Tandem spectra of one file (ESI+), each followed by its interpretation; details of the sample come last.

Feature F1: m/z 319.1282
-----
  m_z=70.0658 I=14 ann=C4H8N+
  m_z=72.0815 I=6 ann=C4H10N+
  m_z=84.0813 I=16 ann=C5H10N+
  m_z=86.0970 I=13 ann=C5H12N+
  m_z=101.0599 I=8 ann=C5H9O2+
  m_z=211.0865 I=92 ann=C13H11N2O+
  m_z=223.0866 I=10 ann=C14H11N2O+ (loss of C2H8O4)
  m_z=301.1180 I=100 ann=C16H17N2O4+ (loss of H2O)
  m_z=302.1205 I=7
  m_z=319.1289 I=66 ann=C16H19N2O5+ (precursor)
-----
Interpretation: C16H19N2O5+; most likely C16H18N2O5 as [M+H]+. No structure assigned. It comes off at 34 s.
Possible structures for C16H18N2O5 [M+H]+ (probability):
- 0.11 1-(9H-pyrido[3,4-b]indol-1-yl)pentane-1,2,3,4,5-pentol, OCC(O)C(O)C(O)C(O)c1nccc2c1[nH]c1ccccc12 (in silico)
- 0.06 OCc1cc2c([nH]c3ccccc32)c(C(O)C(O)C(O)CO)n1
- 0.04 1-(1H-perimidin-2-yl)pentane-1,2,3,4,5-pentol, OCC(O)C(O)C(O)C(O)C1=Nc2cccc3cccc(c23)N1
- 0.79 none of these

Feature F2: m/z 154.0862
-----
  m_z=72.9378 I=18
  m_z=84.0813 I=4
  m_z=90.9482 I=7
  m_z=93.0576 I=4
  m_z=108.0811 I=9 ann=C7H10N+ (loss of CH2O2)
  m_z=113.9639 I=34
  m_z=131.9744 I=22
  m_z=136.0756 I=100 ann=C8H10NO+ (loss of H2O)
  m_z=137.0788 I=5
  m_z=154.0861 I=83 ann=C8H12NO2+ (precursor)
-----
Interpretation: The ion is C8H12NO2+. It comes off at 37 s.

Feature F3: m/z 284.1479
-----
  m_z=70.0657 I=11 ann=C4H8N+
  m_z=83.0609 I=10
  m_z=84.0813 I=40 ann=C5H10N+
  m_z=101.0600 I=12 ann=C5H9O2+
  m_z=105.0701 I=33 ann=C8H9+
  m_z=130.0862 I=11 ann=C6H12NO2+
  m_z=134.0964 I=29 ann=C9H12N+
  m_z=221.0916 I=16
  m_z=266.1382 I=100 ann=C14H20NO4+ (loss of H2O)
  m_z=284.1494 I=11 ann=C14H22NO5+ (precursor)
-----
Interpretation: C14H22NO5+; most likely C14H21NO5 as [M+H]+. No structure assigned. It comes off at 37 s.

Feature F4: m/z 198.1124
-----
  m_z=84.0449 I=13 ann=C4H6NO+
  m_z=84.0814 I=12 ann=C5H10N+
  m_z=86.0969 I=14 ann=C5H12N+
  m_z=89.0424 I=34
  m_z=97.0764 I=12
  m_z=138.0913 I=43 ann=C8H12NO+ (loss of C2H4O2)
  m_z=152.0375 I=15
  m_z=152.0708 I=9 ann=C8H10NO2+ (loss of C2H6O)
  m_z=152.1067 I=17 ann=C9H14NO+ (loss of CH2O2)
  m_z=198.1121 I=100 ann=C10H16NO3+ (precursor)
-----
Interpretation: The ion is C10H16NO3+. It comes off at 38 s.

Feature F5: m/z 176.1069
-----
  m_z=70.0657 I=24 ann=C4H8N+
  m_z=84.0815 I=17 ann=C5H10N+ (loss of C6H4O)
  m_z=116.0707 I=11
  m_z=119.0731 I=44 ann=C8H9N+•
  m_z=130.0655 I=15 ann=C9H8N+ (loss of C2H6O)
  m_z=143.0734 I=11 ann=C10H9N+•
  m_z=148.1123 I=30 ann=C10H14N+ (loss of CO)
  m_z=158.0963 I=83 ann=C11H12N+ (loss of H2O)
  m_z=160.0750 I=21 ann=C10H10NO+ (loss of CH4)
  m_z=176.1071 I=100 ann=C11H14NO+ (precursor)
-----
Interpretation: The ion is C11H14NO+. It comes off at 38 s.

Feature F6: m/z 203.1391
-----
  m_z=70.0658 I=8 ann=C4H8N+
  m_z=84.0814 I=28 ann=C5H10N+
  m_z=86.0970 I=100 ann=C5H12N+
  m_z=120.0809 I=8 ann=C8H10N+ (loss of CH9NO3)
  m_z=132.1019 I=83 ann=C6H14NO2+ (loss of C3H5NO)
  m_z=144.1016 I=12 ann=C7H14NO2+ (loss of C2H5NO)
  m_z=146.0809 I=39 ann=C6H12NO3+ (loss of C3H7N)
  m_z=147.0846 I=8
  m_z=157.1334 I=13 ann=C8H17N2O+ (loss of CH2O2)
  m_z=160.1336 I=10 ann=C8H18NO2+ (loss of HNCO)
-----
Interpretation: C9H19N2O3+; most likely C9H18N2O3 as [M+H]+. No structure assigned. Class: Carboxylic acids and derivatives. It comes off at 40 s.
Possible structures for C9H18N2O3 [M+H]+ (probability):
- 0.13 Ala-Ile, CCC(C)C(NC(=O)C(C)N)C(=O)O
- 0.04 Ala-Leu, CC(C)CC(NC(=O)C(C)N)C(=O)O
- 0.83 none of these

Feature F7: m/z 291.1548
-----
  m_z=70.0659 I=17 ann=C4H8N+
  m_z=72.0815 I=13 ann=C4H10N+
  m_z=84.0814 I=31 ann=C5H10N+
  m_z=86.0605 I=99 ann=C4H8NO+
  m_z=86.0966 I=27 ann=C5H12N+
  m_z=101.0602 I=14 ann=C5H9O2+
  m_z=102.0554 I=22 ann=C4H8NO2+
  m_z=131.0810 I=13 ann=C5H11N2O2+
  m_z=132.0656 I=100 ann=C5H10NO3+
  m_z=191.1174 I=17 ann=C11H15N2O+
-----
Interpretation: C12H23N2O6+; most likely C12H22N2O6 as [M+H]+. No structure assigned. It comes off at 40 s.
Possible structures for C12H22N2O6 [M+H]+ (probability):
- 0.07 CCC(C)C(NC(=O)CNC(C(=O)O)C(C)O)C(=O)O (in silico)
- 0.06 CC(C)CC(NC(=O)CNC(C(=O)O)C(C)O)C(=O)O (in silico)
- 0.87 none of these

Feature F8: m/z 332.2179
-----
  m_z=70.0659 I=7 ann=C4H8N+
  m_z=72.0814 I=23 ann=C4H10N+
  m_z=84.0814 I=19 ann=C5H10N+
  m_z=86.0969 I=100 ann=C5H12N+
  m_z=116.0711 I=5 ann=C5H10NO2+
  m_z=129.1021 I=6 ann=C6H13N2O+
  m_z=185.1646 I=30 ann=C10H21N2O+
  m_z=199.1810 I=14 ann=C11H23N2O+
  m_z=213.1598 I=10 ann=C11H21N2O2+
  m_z=219.1327 I=6
-----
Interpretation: C15H30N3O5+; most likely C15H29N3O5 as [M+H]+. No structure assigned. It comes off at 41 s.
Possible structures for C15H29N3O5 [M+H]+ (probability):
- 0.09 Leu-Val-Thr, CC(C)CC(N)C(=O)NC(C(=O)NC(C(=O)O)C(C)O)C(C)C
- 0.03 Ile-Val-Thr, CCC(C)C(N)C(=O)NC(C(=O)NC(C(=O)O)C(C)O)C(C)C
- 0.88 none of these

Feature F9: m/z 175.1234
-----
  m_z=60.0564 I=7
  m_z=70.0658 I=10 ann=C4H8N+
  m_z=72.0816 I=3 ann=C4H10N+
  m_z=84.0813 I=6 ann=C5H10N+ (loss of C6H5N)
  m_z=94.0655 I=4 ann=C6H8N+ (loss of C5H7N)
  m_z=116.0710 I=9
  m_z=125.0025 I=4
  m_z=148.1122 I=15 ann=C10H14N+ (loss of HCN)
  m_z=158.0959 I=16 ann=C11H12N+ (loss of NH3)
  m_z=175.1229 I=100 ann=C11H15N2+ (precursor)
-----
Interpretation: The ion is C11H15N2+. It comes off at 41 s.

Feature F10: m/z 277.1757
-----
  m_z=70.0659 I=8 ann=C4H8N+
  m_z=72.0814 I=8 ann=C4H10N+
  m_z=84.0813 I=16 ann=C5H10N+
  m_z=86.0970 I=13 ann=C5H12N+
  m_z=100.0761 I=65 ann=C5H10NO+
  m_z=118.0865 I=100 ann=C5H12NO2+
  m_z=132.1024 I=6 ann=C6H14NO2+
  m_z=136.0757 I=10 ann=C8H10NO+
  m_z=156.1023 I=6 ann=C8H14NO2+
  m_z=277.1790 I=23 ann=C12H25N2O5+ (precursor)
-----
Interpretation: C12H25N2O5+; most likely C12H24N2O5 as [M+H]+. No structure assigned. It comes off at 43 s.

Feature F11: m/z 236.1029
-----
  m_z=55.0550 I=4 ann=C4H7+
  m_z=84.0812 I=4 ann=C5H10N+
  m_z=101.0601 I=7 ann=C5H9O2+
  m_z=105.0702 I=33 ann=C8H9+
  m_z=134.0966 I=4 ann=C9H12N+
  m_z=137.1072 I=13 ann=C8H13N2+ (loss of C3HNO3)
  m_z=150.0659 I=8 ann=C7H8N3O+ (loss of C4H6O2)
  m_z=200.0816 I=4 ann=C11H10N3O+ (loss of 2 H2O)
  m_z=218.0923 I=75 ann=C11H12N3O2+ (loss of H2O)
  m_z=236.1028 I=100 ann=C11H14N3O3+ (precursor)
-----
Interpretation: C11H14N3O3+; most likely C11H13N3O3 as [M+H]+. No structure assigned. It comes off at 45 s.
Possible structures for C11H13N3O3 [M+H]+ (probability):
- 0.37 4-[(2-oxo-1,3-dihydrobenzimidazol-5-yl)amino]butanoic acid, O=C(O)CCCNc1ccc2[nH]c(=O)[nH]c2c1
- 0.63 none of these

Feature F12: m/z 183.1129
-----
  m_z=84.0813 I=14 ann=C5H10N+ (loss of C4H5NO2)
  m_z=89.0425 I=15
  m_z=109.0764 I=63 ann=C6H9N2+ (loss of C3H6O2)
  m_z=113.9637 I=13
  m_z=121.0764 I=15 ann=C7H9N2+ (loss of C2H6O2)
  m_z=123.0917 I=10 ann=C7H11N2+ (loss of C2H4O2)
  m_z=136.0756 I=11 ann=C8H10NO+ (loss of CH5NO)
  m_z=147.0915 I=36 ann=C9H11N2+ (loss of 2 H2O)
  m_z=165.1021 I=100 ann=C9H13N2O+ (loss of H2O)
  m_z=183.1131 I=68 ann=C9H15N2O2+ (precursor)
-----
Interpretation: The ion is C9H15N2O2+. It comes off at 45 s.

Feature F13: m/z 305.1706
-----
  m_z=84.0814 I=8 ann=C5H10N+
  m_z=86.0971 I=7
  m_z=100.0761 I=100 ann=C5H10NO+
  m_z=116.0708 I=9
  m_z=128.0707 I=5 ann=C6H10NO2+
  m_z=132.1020 I=12
  m_z=146.0811 I=75 ann=C6H12NO3+
  m_z=187.0872 I=5
  m_z=259.1651 I=27 ann=C12H23N2O4+ (loss of CH2O2)
  m_z=287.1599 I=7 ann=C13H23N2O5+ (loss of H2O)
-----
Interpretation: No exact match. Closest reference: a known compound, CC(NC(C(=O)O)C(C)O)C(=O)O ([M+H]+ 192.0866), shifted by +113.0841 (+C6H11NO). Formula C13H24N2O6, [M+H]+. The link is tentative. It comes off at 55 s.

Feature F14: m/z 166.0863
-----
  m_z=56.9655 I=4
  m_z=84.0811 I=5 ann=C5H10N+ (loss of C4H2O2)
  m_z=84.9604 I=7
  m_z=103.0549 I=5 ann=C8H7+ (loss of CH5NO2)
  m_z=120.0809 I=100 ann=C8H10N+ (loss of CH2O2)
  m_z=121.0842 I=5
  m_z=142.9668 I=12
  m_z=148.1121 I=7
  m_z=166.0856 I=11 ann=C9H12NO2+ (precursor)
-----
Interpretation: C9H12NO2+; most likely C9H11NO2 as [M+H]+. No structure assigned. Class: Carboxylic acids and derivatives. It comes off at 58 s.
Possible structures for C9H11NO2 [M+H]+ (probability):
- 0.45 Phenylalanine, NC(Cc1ccccc1)C(=O)O
- 0.55 none of these

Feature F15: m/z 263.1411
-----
  m_z=70.0657 I=4 ann=C4H8N+
  m_z=84.0813 I=11 ann=C5H10N+
  m_z=86.0969 I=100 ann=C5H12N+
  m_z=87.1004 I=4
  m_z=98.9275 I=4
  m_z=150.0585 I=9 ann=C5H12NO2S+
  m_z=163.0865 I=4
  m_z=235.1071 I=6
  m_z=257.1617 I=4
  m_z=263.1393 I=46
-----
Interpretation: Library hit: H-Ile-Met-OH; C11H22N2O3S; [M+H]+; OC(=O)C(CCSC)NC(=O)C(N)C(C)CC. Alternative with the same formula: Leu-met (CSCCC(NC(=O)C(N)CC(C)C)C(=O)O). (Carboxylic acids and derivatives). It comes off at 59 s.

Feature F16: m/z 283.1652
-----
  m_z=55.0551 I=5 ann=C4H7+
  m_z=70.0660 I=4 ann=C4H8N+
  m_z=83.0609 I=16 ann=C4H7N2+
  m_z=84.0811 I=8 ann=C5H10N+
  m_z=101.0601 I=9 ann=C5H9O2+
  m_z=136.0757 I=6 ann=C8H10NO+
  m_z=182.0808 I=4 ann=C9H12NO3+
  m_z=183.1134 I=18 ann=C9H15N2O2+
  m_z=265.1176 I=4
  m_z=283.1653 I=100 ann=C14H23N2O4+ (precursor)
-----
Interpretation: The ion is C14H23N2O4+. This ion alone may not settle the call. It comes off at 60 s.

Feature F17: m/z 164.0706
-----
  m_z=55.0185 I=3 ann=C3H3O+
  m_z=61.0114 I=8
  m_z=75.0270 I=4
  m_z=122.0602 I=11 ann=C7H8NO+ (loss of C2H2O)
  m_z=123.0442 I=9 ann=C7H7O2+ (loss of C2H3N)
  m_z=134.8442 I=3
  m_z=137.0598 I=18 ann=C8H9O2+ (loss of HCN)
  m_z=141.9784 I=5
  m_z=146.0598 I=42 ann=C9H8NO+ (loss of H2O)
  m_z=164.0705 I=100 ann=C9H10NO2+ (precursor)
-----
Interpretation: The ion is C9H10NO2+. It comes off at 68 s.

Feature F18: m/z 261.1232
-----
  m_z=70.0658 I=15 ann=C4H8N+
  m_z=84.0815 I=44 ann=C5H10N+
  m_z=86.0968 I=19 ann=C5H12N+
  m_z=132.0809 I=16 ann=C9H10N+
  m_z=144.0804 I=15 ann=C10H10N+
  m_z=146.0600 I=56 ann=C9H8NO+
  m_z=188.0703 I=100 ann=C11H10NO2+ (loss of C3H7NO)
  m_z=232.0711 I=16
  m_z=243.1136 I=11 ann=C14H15N2O2+ (loss of H2O)
  m_z=261.1235 I=39 ann=C14H17N2O3+ (precursor)
-----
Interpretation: The ion is C14H17N2O3+. It comes off at 73 s.

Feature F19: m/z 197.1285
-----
  m_z=84.0812 I=32 ann=C5H10N+
  m_z=98.0604 I=23 ann=C5H8NO+ (loss of C5H9NO)
  m_z=130.0863 I=15 ann=C6H12NO2+ (loss of C4H5N)
  m_z=134.0965 I=100 ann=C9H12N+ (loss of CH5NO2)
  m_z=135.1001 I=6
  m_z=152.1071 I=12 ann=C9H14NO+ (loss of CH3NO)
  m_z=153.1021 I=8 ann=C8H13N2O+ (loss of C2H4O)
  m_z=174.9848 I=18
  m_z=180.1015 I=6 ann=C10H14NO2+ (loss of NH3)
  m_z=197.1283 I=31 ann=C10H17N2O2+ (precursor)
-----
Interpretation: The ion is C10H17N2O2+. Class: Carboxylic acids and derivatives. It comes off at 77 s.

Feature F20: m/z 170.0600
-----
  m_z=115.0548 I=15 ann=C9H7+ (loss of C2HNO)
  m_z=142.0653 I=18 ann=C10H8N+ (loss of CO)
  m_z=170.0598 I=100 ann=C11H8NO+ (precursor)
-----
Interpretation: The ion is C11H8NO+. It comes off at 84 s.
Possible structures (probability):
- 0.13 3-amino-2-naphthoic acid, Nc1cc2ccccc2cc1C(=O)O as [M+H-H2O]+
- 0.04 Indoleacrylic acid, O=C(O)C=Cc1c[nH]c2ccccc12 as [M+H-H2O]+
- 0.04 pyrrolo[1,2-a]indol-4-one, O=C1c2ccccc2-n2cccc21 as [M+H]+
- 0.03 2H-indeno[1,2-c]pyrrol-4-one, O=C1c2ccccc2-c2c[nH]cc21 as [M+H]+
- 0.03 1H-indeno[1,2-b]pyrrol-4-one, O=C1c2ccccc2-c2[nH]ccc21 as [M+H]+
- 0.73 none of these

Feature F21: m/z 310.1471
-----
  m_z=64.9266 I=4
  m_z=84.0811 I=13 ann=C5H10N+
  m_z=86.0971 I=6 ann=C5H12N+
  m_z=100.0221 I=10 ann=C4H6NS+
  m_z=105.0006 I=7 ann=C3H5O2S+
  m_z=146.0271 I=78 ann=C5H8NO2S+
  m_z=154.0965 I=5
  m_z=310.1471 I=100 ann=C16H24NO3S+ (precursor)
-----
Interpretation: Level 4: C16H23NO3S | [M+H]+. It comes off at 113 s.

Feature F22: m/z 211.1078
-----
  m_z=70.0657 I=19 ann=C4H8N+
  m_z=84.0815 I=11 ann=C5H10N+
  m_z=101.0605 I=13 ann=C5H9O2+
  m_z=150.0914 I=100 ann=C9H12NO+ (loss of CH3NO2)
  m_z=165.1022 I=9 ann=C9H13N2O+ (loss of CH2O2)
  m_z=168.1019 I=23 ann=C9H14NO2+ (loss of HNCO)
  m_z=176.0706 I=27 ann=C10H10NO2+ (loss of H2O + NH3)
  m_z=192.1015 I=14
  m_z=194.0813 I=30 ann=C10H12NO3+ (loss of NH3)
  m_z=211.1075 I=14 ann=C10H15N2O3+ (precursor)
-----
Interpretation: The ion is C10H15N2O3+. It comes off at 117 s.

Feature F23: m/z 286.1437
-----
  m_z=55.0550 I=11 ann=C4H7+
  m_z=59.0499 I=2
  m_z=70.0658 I=2
  m_z=83.0497 I=5 ann=C5H7O+
  m_z=84.0813 I=2
  m_z=86.0966 I=1
  m_z=101.0601 I=17 ann=C5H9O2+
  m_z=186.0913 I=60 ann=C12H12NO+
  m_z=187.0950 I=4
  m_z=286.1437 I=100 ann=C17H20NO3+ (precursor)
-----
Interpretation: The ion is C17H20NO3+. It comes off at 129 s.

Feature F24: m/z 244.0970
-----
  m_z=70.0658 I=4 ann=C4H8N+
  m_z=79.0547 I=7 ann=C6H7+
  m_z=84.0816 I=10
  m_z=86.0970 I=32
  m_z=96.0448 I=75 ann=C5H6NO+
  m_z=103.0546 I=54 ann=C8H7+
  m_z=107.0495 I=30 ann=C7H7O+
  m_z=131.0492 I=65 ann=C9H7O+
  m_z=149.0590 I=10 ann=C9H9O2+ (loss of C5H5NO)
  m_z=244.0967 I=100 ann=C14H14NO3+ (precursor)
-----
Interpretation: The ion is C14H14NO3+. It comes off at 130 s.
Possible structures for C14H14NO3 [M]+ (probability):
- 0.30 2-(3-hydroxypyridin-1-ium-1-yl)-3-phenylpropanoate, O=C(O)C(Cc1ccccc1)[n+]1cccc(O)c1
- 0.70 none of these

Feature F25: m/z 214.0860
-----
  m_z=70.0658 I=11
  m_z=72.0815 I=18
  m_z=84.0812 I=8
  m_z=86.0971 I=13
  m_z=154.0650 I=39 ann=C11H8N+ (loss of C2H4O2)
  m_z=168.0807 I=100 ann=C12H10N+ (loss of CH2O2)
  m_z=169.0865 I=8
  m_z=170.0962 I=8 ann=C12H12N+ (loss of CO2)
  m_z=196.0765 I=10 ann=C13H10NO+ (loss of H2O)
  m_z=214.0862 I=20 ann=C13H12NO2+ (precursor)
-----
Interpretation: The ion is C13H12NO2+. It comes off at 131 s.

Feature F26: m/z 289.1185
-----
  m_z=70.0658 I=15 ann=C4H8N+
  m_z=72.0814 I=23 ann=C4H10N+
  m_z=84.0813 I=24 ann=C5H10N+
  m_z=170.0963 I=61 ann=C12H12N+
  m_z=180.0810 I=21 ann=C13H10N+
  m_z=188.0705 I=20 ann=C11H10NO2+
  m_z=210.0916 I=16 ann=C14H12NO+ (loss of CH5NO3)
  m_z=216.1019 I=100 ann=C13H14NO2+ (loss of C2H3NO2)
  m_z=272.0916 I=41 ann=C15H14NO4+ (loss of NH3)
  m_z=289.1180 I=26 ann=C15H17N2O4+ (precursor)
-----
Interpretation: C15H17N2O4+; most likely C15H16N2O4 as [M+H]+. No structure assigned. It comes off at 134 s.
Possible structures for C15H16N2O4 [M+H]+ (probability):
- 0.27 O=C(O)CCC1NC(C(=O)O)Cc2c1[nH]c1ccccc21
- 0.73 none of these

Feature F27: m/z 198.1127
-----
  m_z=84.0814 I=9 ann=C5H10N+
  m_z=98.0604 I=20 ann=C5H8NO+
  m_z=134.0965 I=11 ann=C9H12N+ (loss of CH2O2 + H2O)
  m_z=136.0755 I=11 ann=C8H10NO+ (loss of C2H6O2)
  m_z=152.1069 I=45 ann=C9H14NO+ (loss of CH2O2)
  m_z=153.0659 I=23
  m_z=174.9854 I=8
  m_z=180.1014 I=17 ann=C10H14NO2+ (loss of H2O)
  m_z=181.0609 I=15
  m_z=198.1125 I=100 ann=C10H16NO3+ (precursor)
-----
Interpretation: The ion is C10H16NO3+. It comes off at 135 s.

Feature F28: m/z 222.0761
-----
  m_z=55.0550 I=71 ann=C4H7+
  m_z=59.0499 I=9 ann=C3H7O+
  m_z=83.0497 I=34 ann=C5H7O+
  m_z=84.0812 I=14
  m_z=101.0601 I=100 ann=C5H9O2+
  m_z=122.0239 I=93 ann=C6H4NO2+
  m_z=140.0342 I=44 ann=C6H6NO3+ (loss of C5H6O)
  m_z=163.0750 I=7 ann=C10H11O2+ (loss of CHNO2)
  m_z=204.0650 I=13 ann=C11H10NO3+ (loss of H2O)
  m_z=222.0763 I=99 ann=C11H12NO4+ (precursor)
-----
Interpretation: The ion is C11H12NO4+. This ion alone may not settle the call. It comes off at 137 s.

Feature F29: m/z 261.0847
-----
  m_z=70.0659 I=7 ann=C4H8N+
  m_z=84.0813 I=36 ann=C5H10N+
  m_z=86.0970 I=19 ann=C5H12N+
  m_z=120.0808 I=17 ann=C8H10N+
  m_z=129.1024 I=5
  m_z=130.0858 I=4 ann=C6H12NO2+
  m_z=194.1410 I=4
  m_z=216.1029 I=5
  m_z=237.8665 I=4
  m_z=261.0845 I=100 ann=C11H14N2NaO4+ (precursor)
-----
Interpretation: The ion is C11H14N2NaO4+. This ion alone may not settle the call. It comes off at 137 s.

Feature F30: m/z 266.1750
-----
  m_z=70.0660 I=4 ann=C4H8N+
  m_z=84.0813 I=10 ann=C5H10N+
  m_z=101.0601 I=5 ann=C5H9O2+
  m_z=120.0811 I=5 ann=C8H10N+
  m_z=166.1225 I=23 ann=C10H16NO+
  m_z=189.0914 I=5 ann=C12H13O2+ (loss of C3H11NO)
  m_z=204.1384 I=5 ann=C13H18NO+ (loss of C2H6O2)
  m_z=221.1643 I=6
  m_z=224.1286 I=10 ann=C12H18NO3+ (loss of C3H6)
  m_z=266.1752 I=100 ann=C15H24NO3+ (precursor)
-----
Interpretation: The ion is C15H24NO3+. It comes off at 138 s.

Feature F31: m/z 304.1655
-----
  m_z=70.0658 I=11 ann=C4H8N+
  m_z=72.0814 I=100 ann=C4H10N+ valine immonium
  m_z=84.0815 I=21 ann=C5H10N+
  m_z=86.0970 I=11 ann=C5H12N+
  m_z=144.1381 I=13
  m_z=159.0914 I=27 ann=C10H11N2+ tryptophan immonium
  m_z=188.0704 I=88 ann=C11H10NO2+ (*C(Cc1c[nH]c2ccccc12)C(=O)O)
  m_z=205.0971 I=65 ann=C11H13N2O2+ (*NC(Cc1c[nH]c2ccccc12)C(=O)O)
  m_z=287.1387 I=9 ann=C16H19N2O3+ (loss of NH3)
  m_z=304.1655 I=17 ann=C16H22N3O3+ (precursor)
-----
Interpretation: Neutral formula C16H21N3O3 ([M+H]+); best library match Val-trp, SMILES CC(C)C(N)C(=O)NC(Cc1c[nH]c2ccccc12)C(=O)O. (Organic acids and derivatives / Carboxylic acids and derivatives). It comes off at 138 s.

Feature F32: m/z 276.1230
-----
  m_z=55.0550 I=19 ann=C4H7+
  m_z=70.0658 I=10 ann=C4H8N+
  m_z=83.0497 I=8 ann=C5H7O+
  m_z=84.0812 I=6 ann=C5H10N+
  m_z=86.0969 I=5 ann=C5H12N+
  m_z=101.0601 I=26 ann=C5H9O2+
  m_z=176.0705 I=82 ann=C10H10NO2+
  m_z=177.0735 I=4
  m_z=227.1382 I=5
  m_z=276.1227 I=100 ann=C15H18NO4+ (precursor)
-----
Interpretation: The ion is C15H18NO4+. It comes off at 138 s.

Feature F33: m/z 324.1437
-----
  m_z=84.0814 I=22 ann=C5H10N+
  m_z=86.0969 I=13 ann=C5H12N+
  m_z=127.0394 I=21 ann=C6H7O3+
  m_z=161.1073 I=14
  m_z=196.0967 I=100 ann=C10H14NO3+
  m_z=198.1124 I=50 ann=C10H16NO3+
  m_z=210.0725 I=12
  m_z=210.1124 I=12 ann=C11H16NO3+
  m_z=306.1819 I=21
  m_z=324.1448 I=14 ann=C16H22NO6+ (precursor)
-----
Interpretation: Ion formula probably C16H22NO6+. It comes off at 139 s.

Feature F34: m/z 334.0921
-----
  m_z=70.0658 I=18 ann=C4H8N+
  m_z=72.0814 I=14 ann=C4H10N+
  m_z=84.0813 I=62 ann=C5H10N+
  m_z=86.0970 I=24
  m_z=116.0708 I=15 ann=C5H10NO2+
  m_z=127.0391 I=100 ann=C6H7O3+
  m_z=162.0549 I=61 ann=C9H8NO2+
  m_z=190.0500 I=22 ann=C10H8NO3+
  m_z=208.0598 I=37
  m_z=288.0864 I=22 ann=C15H14NO5+ (loss of CH2O2)
-----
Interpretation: C16H16NO7+ fits the precursor and fragments; [M+H]+ of C16H15NO7. Structure not assigned. It comes off at 140 s.

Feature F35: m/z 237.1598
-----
  m_z=55.0550 I=3 ann=C4H7+
  m_z=84.0814 I=11 ann=C5H10N+
  m_z=86.0968 I=3 ann=C5H12N+
  m_z=120.0812 I=4 ann=C8H10N+
  m_z=137.1071 I=3 ann=C8H13N2+
  m_z=191.1187 I=3 ann=C11H15N2O+ (loss of C2H6O)
  m_z=191.1545 I=9 ann=C12H19N2+ (loss of CH2O2)
  m_z=194.1178 I=11 ann=C11H16NO2+ (loss of C2H5N)
  m_z=201.1235 I=3
  m_z=237.1599 I=100 ann=C13H21N2O2+ (precursor)
-----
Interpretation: C13H21N2O2+; most likely C13H20N2O2 as [M+H]+. No structure assigned. It comes off at 140 s.

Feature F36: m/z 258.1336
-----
  m_z=70.0659 I=8 ann=C4H8N+
  m_z=84.0813 I=27 ann=C5H10N+
  m_z=86.0969 I=18 ann=C5H12N+
  m_z=126.0553 I=18 ann=C6H8NO2+
  m_z=133.0319 I=9
  m_z=140.0681 I=9
  m_z=188.0813 I=8
  m_z=194.1175 I=100 ann=C11H16NO2+ (loss of CH2O2 + H2O)
  m_z=240.1227 I=34 ann=C12H18NO4+ (loss of H2O)
  m_z=258.1329 I=13 ann=C12H20NO5+ (precursor)
-----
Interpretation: The ion is C12H20NO5+. This ion alone may not settle the call. It comes off at 142 s.

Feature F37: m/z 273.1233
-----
  m_z=70.0660 I=5 ann=C4H8N+
  m_z=84.0814 I=9 ann=C5H10N+
  m_z=86.0969 I=6 ann=C5H12N+
  m_z=202.0607 I=10
  m_z=209.1073 I=48 ann=C14H13N2+ (loss of CH2O2 + H2O)
  m_z=227.1184 I=7 ann=C14H15N2O+ (loss of CH2O2)
  m_z=246.0518 I=10
  m_z=255.1125 I=100 ann=C15H15N2O2+ (loss of H2O)
  m_z=256.1158 I=9
  m_z=273.1230 I=53 ann=C15H17N2O3+ (precursor)
-----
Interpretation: C15H17N2O3+; most likely C15H16N2O3 as [M+H]+. No structure assigned. Class: Carboxylic acids and derivatives. It comes off at 142 s.

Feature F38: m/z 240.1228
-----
  m_z=70.0655 I=9 ann=C4H8N+
  m_z=84.0813 I=30 ann=C5H10N+
  m_z=126.0554 I=18 ann=C6H8NO2+
  m_z=139.1226 I=10
  m_z=140.0705 I=13 ann=C7H10NO2+
  m_z=166.1224 I=13 ann=C10H16NO+ (loss of C2H2O3)
  m_z=194.1173 I=77 ann=C11H16NO2+ (loss of CH2O2)
  m_z=222.1119 I=10
  m_z=237.8746 I=9
  m_z=240.1227 I=100 ann=C12H18NO4+ (precursor)
-----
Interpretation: The ion is C12H18NO4+. Class: Carboxylic acids and derivatives. It comes off at 143 s.

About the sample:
Organism or sample type: Rattus norvegicus
Instrument: Q Exactive
Study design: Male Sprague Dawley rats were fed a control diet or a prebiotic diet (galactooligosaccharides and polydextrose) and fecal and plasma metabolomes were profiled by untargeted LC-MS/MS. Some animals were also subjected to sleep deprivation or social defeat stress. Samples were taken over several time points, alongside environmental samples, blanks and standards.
Run details: method: C18 reverse phase, positive mode, Q Exactive; strain: Sprague Dawley; latitude and longitude as deposited: 42.06 N, 87.67 W; time: time point 1; extract: methanol-water methanol-water (1:1); treatment: control diet; material: feces
Data set: ONR Primary - Stool and Plasma
Keywords: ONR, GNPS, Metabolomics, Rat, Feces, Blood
